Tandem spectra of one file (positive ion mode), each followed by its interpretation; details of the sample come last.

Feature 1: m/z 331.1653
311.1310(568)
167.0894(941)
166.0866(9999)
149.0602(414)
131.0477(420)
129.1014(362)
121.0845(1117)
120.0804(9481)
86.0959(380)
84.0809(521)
The ion is C18H23N2O4+. Class: Carboxylic acids and derivatives. Retention 0.7 min.
Peak formulas, by exact mass: 84.0809 C5H10N+ | 120.0804 C8H10N+ | 149.0602 C9H9O2+ | 166.0866 C9H12NO2+

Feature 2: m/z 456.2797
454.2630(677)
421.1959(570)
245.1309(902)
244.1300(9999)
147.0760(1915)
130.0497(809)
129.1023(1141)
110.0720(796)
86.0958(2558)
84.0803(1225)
C21H38N5O6+; most likely C21H37N5O6 as [M+H]+. No structure assigned. Retention 2.2 min.
Peak formulas, by exact mass: 84.0803 C5H10N+ | 86.0958 C5H12N+ | 110.0720 C5H8N3+ | 129.1023 C6H13N2O+ | 130.0497 C5H8NO3+ | 147.0760 C5H11N2O3+ | 244.1300 C10H18N3O4+

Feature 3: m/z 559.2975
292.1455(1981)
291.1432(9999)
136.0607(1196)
No confident match or formula. Retention 1.8 min.

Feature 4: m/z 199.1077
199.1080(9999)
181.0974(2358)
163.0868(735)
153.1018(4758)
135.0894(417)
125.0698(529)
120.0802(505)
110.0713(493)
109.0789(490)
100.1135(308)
The ion is C9H15N2O3+. Retention 0.6 min.
Peak formulas, by exact mass: 120.0802 C8H10N+ loss of CH5NO3 | 153.1018 C8H13N2O+ loss of CH2O2 | 163.0868 C9H11N2O+ loss of 2 H2O | 181.0974 C9H13N2O2+ loss of H2O | 199.1080 precursor

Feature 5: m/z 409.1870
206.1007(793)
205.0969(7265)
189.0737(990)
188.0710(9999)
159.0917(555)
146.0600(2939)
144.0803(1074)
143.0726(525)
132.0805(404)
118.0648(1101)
The ion is C22H25N4O4+. Class: Indoles and derivatives. Retention 1.3 min.
Peak formulas, by exact mass: 118.0648 C8H8N+ | 132.0805 C9H10N+ | 144.0803 C10H10N+ | 146.0600 C9H8NO+ | 159.0917 C10H11N2+ | 188.0710 C11H10NO2+ | 205.0969 C11H13N2O2+

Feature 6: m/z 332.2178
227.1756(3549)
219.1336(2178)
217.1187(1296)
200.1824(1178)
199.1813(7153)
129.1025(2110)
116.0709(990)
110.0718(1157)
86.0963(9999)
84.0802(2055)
C15H30N3O5+; most likely C15H29N3O5 as [M+H]+. No structure assigned. Retention 2.1 min.
Peak formulas, by exact mass: 84.0802 C5H10N+ | 86.0963 C5H12N+ | 110.0718 C5H8N3+ | 116.0709 C5H10NO2+ | 129.1025 C6H13N2O+ | 199.1813 C11H23N2O+ | 217.1187 C9H17N2O4+ | 219.1336 C9H19N2O4+ | 227.1756 C12H23N2O2+

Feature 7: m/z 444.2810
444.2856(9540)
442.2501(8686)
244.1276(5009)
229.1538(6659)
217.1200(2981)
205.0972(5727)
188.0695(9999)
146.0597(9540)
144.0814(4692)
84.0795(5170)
C20H38N5O6+; most likely C20H37N5O6 as [M+H]+. No structure assigned. Retention 1.5 min.
Peak formulas, by exact mass: 144.0814 C10H10N+ | 146.0597 C9H8NO+ | 188.0695 C9H8N4O+• | 205.0972 C11H13N2O2+ | 217.1200 C9H17N2O4+ | 444.2856 precursor

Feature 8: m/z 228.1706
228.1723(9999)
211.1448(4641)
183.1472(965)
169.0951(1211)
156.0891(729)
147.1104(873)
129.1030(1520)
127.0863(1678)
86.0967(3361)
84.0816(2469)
C11H22N3O2+; most likely C11H21N3O2 as [M+H]+. No structure assigned. Retention 0.6 min.
Structure candidates for C11H21N3O2 [M+H]+, most likely first: CC(C)CC1NC(=O)C(CCCN)NC1=O (in silico) (6%) | 3-(4-aminobutyl)-6-propan-2-ylpiperazine-2,5-dione, CC(C)C1NC(=O)C(CCCCN)NC1=O (in silico) (4%) | something else (90%)
Peak formulas, by exact mass: 84.0816 C5H10N+ | 86.0967 C5H12N+ | 127.0863 C6H11N2O+ | 129.1030 C6H13N2O+ loss of C5H9NO | 211.1448 C11H19N2O2+ loss of NH3 | 228.1723 precursor

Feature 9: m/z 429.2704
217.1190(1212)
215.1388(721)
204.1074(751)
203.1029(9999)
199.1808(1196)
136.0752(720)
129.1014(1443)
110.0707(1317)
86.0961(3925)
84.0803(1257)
C20H37N4O6+; most likely C20H36N4O6 as [M+H]+. No structure assigned. Class: Polypeptides. Retention 2.4 min.
Peak formulas, by exact mass: 84.0803 C5H10N+ | 86.0961 C5H12N+ | 110.0707 C5H8N3+ | 136.0752 C8H10NO+ | 199.1808 C11H23N2O+ | 203.1029 C8H15N2O4+ | 215.1388 C10H19N2O3+ | 217.1190 C9H17N2O4+

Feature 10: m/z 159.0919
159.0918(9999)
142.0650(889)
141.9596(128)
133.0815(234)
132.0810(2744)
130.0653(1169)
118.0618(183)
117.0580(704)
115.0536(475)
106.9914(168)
C10H11N2+; most likely C10H10N2 as [M+H]+. No structure assigned. Class: Indoles and derivatives. Retention 1.3 min.
Structure candidates for C10H10N2 [M+H]+, most likely first: 1,2,3,4-tetrahydropyrrolo[2,3-b]indole, c1ccc2c3c([nH]c2c1)NCC3 (39%) | 3-(aziridin-2-yl)-1H-indole, c1ccc2c(C3CN3)c[nH]c2c1 (10%) | 2-(1H-indol-3-yl)ethanimine, N=CCc1c[nH]c2ccccc12 (6%) | something else (45%)
Peak formulas, by exact mass: 115.0536 C9H7+ loss of CH4N2 | 117.0580 C8H7N+• | 130.0653 C9H8N+ loss of CH3N | 132.0810 C9H10N+ loss of HCN | 142.0650 C10H8N+ loss of NH3 | 159.0918 precursor

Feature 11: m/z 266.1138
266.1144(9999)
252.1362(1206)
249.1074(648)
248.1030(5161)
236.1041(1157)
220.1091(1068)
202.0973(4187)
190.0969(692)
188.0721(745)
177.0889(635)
The ion is C12H16N3O4+. Retention 1.4 min.
Peak formulas, by exact mass: 177.0889 C9H11N3O+• | 188.0721 C11H10NO2+ loss of CH6N2O2 | 190.0969 C10H12N3O+ loss of C2H4O3 | 202.0973 C11H12N3O+ loss of CH2O2 + H2O | 220.1091 C11H14N3O2+ loss of CH2O2 | 236.1041 C11H14N3O3+ loss of CH2O | 248.1030 C12H14N3O3+ loss of H2O | 266.1144 precursor

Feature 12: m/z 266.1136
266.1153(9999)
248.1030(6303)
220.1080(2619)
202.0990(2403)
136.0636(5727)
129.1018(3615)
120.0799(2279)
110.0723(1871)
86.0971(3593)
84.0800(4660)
Ion formula probably C12H16N3O4+. Retention 0.9 min.
Structure candidates for C12H15N3O4 [M+H]+, most likely first: O=C(O)C(Cc1cnc[nH]1)NCc1ccc(CO)o1 (18%) | something else (82%)
Peak formulas, by exact mass: 84.0800 C5H10N+ | 86.0971 C5H12N+ | 110.0723 C5H8N3+ | 129.1018 C6H13N2O+ | 136.0636 C7H8N2O+• | 202.0990 C11H12N3O+ loss of CH2O2 + H2O | 220.1080 C11H14N3O2+ loss of CH2O2 | 248.1030 C12H14N3O3+ loss of H2O | 266.1153 precursor

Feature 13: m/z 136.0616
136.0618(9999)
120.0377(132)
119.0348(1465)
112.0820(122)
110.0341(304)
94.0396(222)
The ion is C5H6N5+. Class: Imidazopyrimidines. Retention 0.5 min.
Peak formulas, by exact mass: 94.0396 C4H4N3+ loss of CH2N2 | 119.0348 C5H3N4+ loss of NH3 | 136.0618 precursor

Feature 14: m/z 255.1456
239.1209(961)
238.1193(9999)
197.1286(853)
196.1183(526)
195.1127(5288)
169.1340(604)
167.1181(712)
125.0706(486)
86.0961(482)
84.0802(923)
Ion formula probably C11H19N4O3+. Retention 0.7 min.
Peak formulas, by exact mass: 84.0802 C5H10N+ | 86.0961 C5H12N+ | 125.0706 C6H9N2O+ | 167.1181 C9H15N2O+ loss of C2H4N2O2 | 169.1340 C9H17N2O+ loss of C2H2N2O2 | 195.1127 C10H15N2O2+ loss of CH4N2O | 197.1286 C10H17N2O2+ loss of CH2N2O | 238.1193 C11H16N3O3+ loss of NH3

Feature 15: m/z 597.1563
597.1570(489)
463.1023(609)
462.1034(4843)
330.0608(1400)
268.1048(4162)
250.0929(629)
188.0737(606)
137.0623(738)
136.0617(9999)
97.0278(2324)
C20H26N10O10P+; most likely C20H25N10O10P as [M+H]+. No structure assigned. Class: Purine nucleotides. Retention 1.3 min.
Structure candidates for C20H25N10O10P [M+H]+, most likely first: Nc1ncnc2c1ncn2C1OC(COP(=O)(O)OC2C(CO)OC(n3cnc4c(N)ncnc43)C2O)C(O)C1O (46%) | Nc1ncnc2c1ncn2C1OC(COP(=O)(O)OC2C(O)C(CO)OC2n2cnc3c(N)ncnc32)C(O)C1O (18%) | Nc1ncnc2c1ncn2C1OC(COP(=O)(O)OCC2OC(n3cnc4c(N)ncnc43)C(O)C2O)C(O)C1O (3%) | Nc1ncnc2c1ncn2C1OC(CO)C(OP(=O)(O)OC2C(CO)OC(n3cnc4c(N)ncnc43)C2O)C1O (3%) | something else (30%)
Peak formulas, by exact mass: 97.0278 C5H5O2+ | 597.1570 precursor

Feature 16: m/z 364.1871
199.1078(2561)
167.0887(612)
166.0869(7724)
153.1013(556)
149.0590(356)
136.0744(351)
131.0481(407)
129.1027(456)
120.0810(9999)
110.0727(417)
C18H26N3O5+; most likely C18H25N3O5 as [M+H]+. No structure assigned. Retention 0.7 min.
Peak formulas, by exact mass: 120.0810 C8H10N+ | 129.1027 C6H13N2O+ | 166.0869 C9H12NO2+ | 199.1078 C9H15N2O3+

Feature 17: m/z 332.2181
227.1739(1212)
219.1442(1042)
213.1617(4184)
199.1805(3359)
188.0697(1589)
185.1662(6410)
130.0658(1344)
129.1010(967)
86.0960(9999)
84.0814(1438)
C15H30N3O5+; most likely C15H29N3O5 as [M+H]+. No structure assigned. Retention 1.4 min.
Peak formulas, by exact mass: 84.0814 C5H10N+ | 86.0960 C5H12N+ | 130.0658 C9H8N+ | 185.1662 C10H21N2O+ | 199.1805 C11H23N2O+

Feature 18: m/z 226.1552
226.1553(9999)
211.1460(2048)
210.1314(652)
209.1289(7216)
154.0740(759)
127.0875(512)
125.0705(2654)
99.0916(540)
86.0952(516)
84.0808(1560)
C11H20N3O2+; most likely C11H19N3O2 as [M+H]+. No structure assigned. Class: Carboxylic acids and derivatives. Retention 0.6 min.
Structure candidates for C11H19N3O2 [M+H]+, most likely first: NCCCCC1NC(=O)C2CCCN2C1=O (39%) | something else (61%)
Peak formulas, by exact mass: 84.0808 C5H10N+ | 99.0916 C5H11N2+ | 125.0705 C6H9N2O+ | 127.0875 C6H11N2O+ loss of C5H9NO | 154.0740 C7H10N2O2+• | 209.1289 C11H17N2O2+ loss of NH3 | 226.1553 precursor

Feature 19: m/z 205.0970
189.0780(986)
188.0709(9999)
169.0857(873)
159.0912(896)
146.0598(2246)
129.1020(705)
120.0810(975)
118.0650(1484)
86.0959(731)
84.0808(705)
[M+H]+ of C11H12N2O2. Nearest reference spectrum Tryptophan, NC(Cc1c[nH]c2ccccc12)C(=O)O; the fit is partial, so an isomer is as likely. The spectrum does not separate it from O=C(O)CNCc1c[nH]c2ccccc12. Class: Indoles and derivatives. Retention 1.7 min.
Peak formulas, by exact mass: 118.0650 C8H8N+ loss of C3H5NO2 | 146.0598 C9H8NO+ loss of C2H5NO | 159.0912 C10H11N2+ loss of CH2O2 | 188.0709 C11H10NO2+ loss of NH3

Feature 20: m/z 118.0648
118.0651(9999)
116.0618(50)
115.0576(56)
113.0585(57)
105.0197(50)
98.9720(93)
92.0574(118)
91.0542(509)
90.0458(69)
The ion is C8H8N+. Retention 1.3 min.
Peak formulas, by exact mass: 90.0458 C7H6+• | 91.0542 C7H7+ loss of HCN

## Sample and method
Organism or sample type: Eggerthella lenta
Acquired on: maXis
Study design: Thirty isolates of Eggerthella lenta and a few related species were grown for 72 h in ISP2 medium with 1% arginine under anaerobic conditions. Each isolate was analysed in triplicate by untargeted LC-MS, with blanks included. The design compares metabolite profiles across strains.
Preparation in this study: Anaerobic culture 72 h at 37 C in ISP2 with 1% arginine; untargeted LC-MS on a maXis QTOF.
Method: maXis
Strain: DSM15644
Time: 72 h
Setting: anaerobic, 37 C
Medium: ISP2 with 1% arginine
Project: UCSF E lenta cultures of 30 isolates
Keywords: culture
